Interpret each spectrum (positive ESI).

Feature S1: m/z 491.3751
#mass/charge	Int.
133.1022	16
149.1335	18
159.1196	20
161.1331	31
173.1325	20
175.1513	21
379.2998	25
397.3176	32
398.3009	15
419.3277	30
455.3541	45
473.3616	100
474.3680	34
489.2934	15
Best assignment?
Composition C30H51O5+; not identified further. Observed at 6.7 min.
Ranked candidates for C30H50O5 [M+H]+: A1-Barrigenol, CC1(C)CC(O)C2(CO)C(C1)C1=CCC3C4(C)CCC(O)C(C)(C)C4CCC3(C)C1(C)C(O)C2O (0.10); viburgenin, CC1CCC2(C)CCC3(C)C(=CCC4C5(C)CC(O)C(O)C(CO)(CO)C5CCC43C)C2C1(C)O (0.08); none of these (0.82)
Peaks: 133.1022 C10H13+; 149.1335 C11H17+; 161.1331 C12H17+; 173.1325 C13H17+; 379.2998 C27H39O+; 455.3541 C30H47O3+ (loss of 2 H2O); 473.3616 C30H49O4+ (loss of H2O)

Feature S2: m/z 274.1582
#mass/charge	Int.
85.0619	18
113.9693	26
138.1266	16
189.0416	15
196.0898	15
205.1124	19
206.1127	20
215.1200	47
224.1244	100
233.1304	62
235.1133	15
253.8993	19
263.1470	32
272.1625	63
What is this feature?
Not annotated. Observed at 6.2 min.

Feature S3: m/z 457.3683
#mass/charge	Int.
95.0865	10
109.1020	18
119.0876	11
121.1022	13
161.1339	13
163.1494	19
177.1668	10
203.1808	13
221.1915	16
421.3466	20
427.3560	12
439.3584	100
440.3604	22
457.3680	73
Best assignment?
Ion C30H49O3+, likely [M+H]+ of C30H48O3; structure open. Observed at 7.0 min.
Peaks: 95.0865 C7H11+; 109.1020 C8H13+; 121.1022 C9H13+; 161.1339 C12H17+; 163.1494 C12H19+; 203.1808 C15H23+; 221.1915 C15H25O+; 421.3466 C30H45O+ (loss of 2 H2O); 427.3560 C29H47O2+ (loss of CH2O); 439.3584 C30H47O2+ (loss of H2O); 457.3680 precursor

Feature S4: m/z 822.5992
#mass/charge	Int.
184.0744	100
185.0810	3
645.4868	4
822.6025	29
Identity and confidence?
Composition C47H85NO8P+; not identified further. Class: Glycerophospholipids. Observed at 11.8 min.
Peaks: 184.0744 C5H15NO4P+; 645.4868 C36H70O7P+; 822.6025 precursor

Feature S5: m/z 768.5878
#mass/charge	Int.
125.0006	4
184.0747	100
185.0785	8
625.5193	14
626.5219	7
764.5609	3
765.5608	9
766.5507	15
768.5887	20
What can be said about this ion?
Lipid PC O-36:4 (C44H82NO7P, [M+H]+); chains and positions are not fixed. Observed at 11.7 min.
Peaks: 125.0006 C2H6O4P+; 768.5887 precursor

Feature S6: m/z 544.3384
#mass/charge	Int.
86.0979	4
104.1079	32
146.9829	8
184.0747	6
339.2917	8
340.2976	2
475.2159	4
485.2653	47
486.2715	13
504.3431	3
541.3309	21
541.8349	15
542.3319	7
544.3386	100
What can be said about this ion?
Ion C26H52NNaO7P+, likely [M+Na]+ of C26H52NO7P; structure open. Class: Glycerophospholipids. Observed at 8.4 min.
Peaks: 86.0979 C5H12N+; 104.1079 C5H14NO+; 146.9829 C2H5NaO4P+; 339.2917 C21H39O3+; 485.2653 C23H43NaO7P+ (loss of C3H9N); 544.3386 precursor

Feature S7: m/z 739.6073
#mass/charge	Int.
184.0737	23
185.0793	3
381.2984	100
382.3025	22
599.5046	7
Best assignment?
Composition C42H84NaO8+; not identified further. Observed at 10.9 min.

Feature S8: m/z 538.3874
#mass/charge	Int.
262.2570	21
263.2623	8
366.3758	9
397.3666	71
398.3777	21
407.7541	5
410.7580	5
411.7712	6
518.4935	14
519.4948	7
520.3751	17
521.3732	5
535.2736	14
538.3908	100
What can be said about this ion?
LPE 22:0, C27H56NO7P, [M+H]+; lysophosphatidylethanolamine by its class-specific fragments. Observed at 10.6 min.
Peaks: 366.3758 C24H48NO+; 397.3666 C25H49O3+; 520.3751 C27H55NO6P+ (loss of H2O); 538.3908 precursor

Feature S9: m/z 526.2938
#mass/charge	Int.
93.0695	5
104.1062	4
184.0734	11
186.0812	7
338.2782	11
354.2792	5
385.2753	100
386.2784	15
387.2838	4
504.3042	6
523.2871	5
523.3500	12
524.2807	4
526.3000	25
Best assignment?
Composition C27H45NO7P+; not identified further. Class: Glycerophospholipids. Observed at 7.8 min.
Peaks: 93.0695 C7H9+; 104.1062 C5H14NO+; 184.0734 C5H15NO4P+; 385.2753 C25H37O3+; 526.3000 precursor

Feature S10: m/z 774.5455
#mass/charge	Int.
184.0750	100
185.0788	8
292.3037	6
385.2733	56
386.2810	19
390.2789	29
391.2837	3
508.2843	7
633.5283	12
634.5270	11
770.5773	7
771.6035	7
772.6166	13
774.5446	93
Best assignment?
Composition C45H77NO7P+; not identified further. Class: Glycerophospholipids. Observed at 11.2 min.
Peaks: 386.2810 C21H41NO3P+; 508.2843 C27H43NO6P+; 633.5283 C43H69O3+; 774.5446 precursor

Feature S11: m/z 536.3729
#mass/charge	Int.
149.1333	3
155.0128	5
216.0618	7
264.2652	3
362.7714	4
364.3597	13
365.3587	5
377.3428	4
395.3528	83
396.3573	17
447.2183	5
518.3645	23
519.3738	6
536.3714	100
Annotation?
Lipid: LPE 22:1 (C27H54NO7P, [M+H]+). Observed at 9.9 min.
Peaks: 149.1333 C11H17+; 364.3597 C24H46NO+; 377.3428 C25H45O2+; 395.3528 C25H47O3+; 518.3645 C27H53NO6P+ (loss of H2O); 536.3714 precursor

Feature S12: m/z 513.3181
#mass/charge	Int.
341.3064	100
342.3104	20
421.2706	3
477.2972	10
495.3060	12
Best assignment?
Lipid LPG 18:0 (C24H49O9P, [M+H]+); chains and positions are not fixed. Observed at 9.5 min.
Peaks: 341.3064 C21H41O3+; 477.2972 C24H46O7P+ (loss of 2 H2O); 495.3060 C24H48O8P+ (loss of H2O)

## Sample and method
Species: Mus musculus
Acquired on: Bruker impact HD (Q-TOF)
Preparation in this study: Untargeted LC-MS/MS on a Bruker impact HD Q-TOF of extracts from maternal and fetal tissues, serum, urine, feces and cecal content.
Material: colon
Time: embryonic day 17.5
Title: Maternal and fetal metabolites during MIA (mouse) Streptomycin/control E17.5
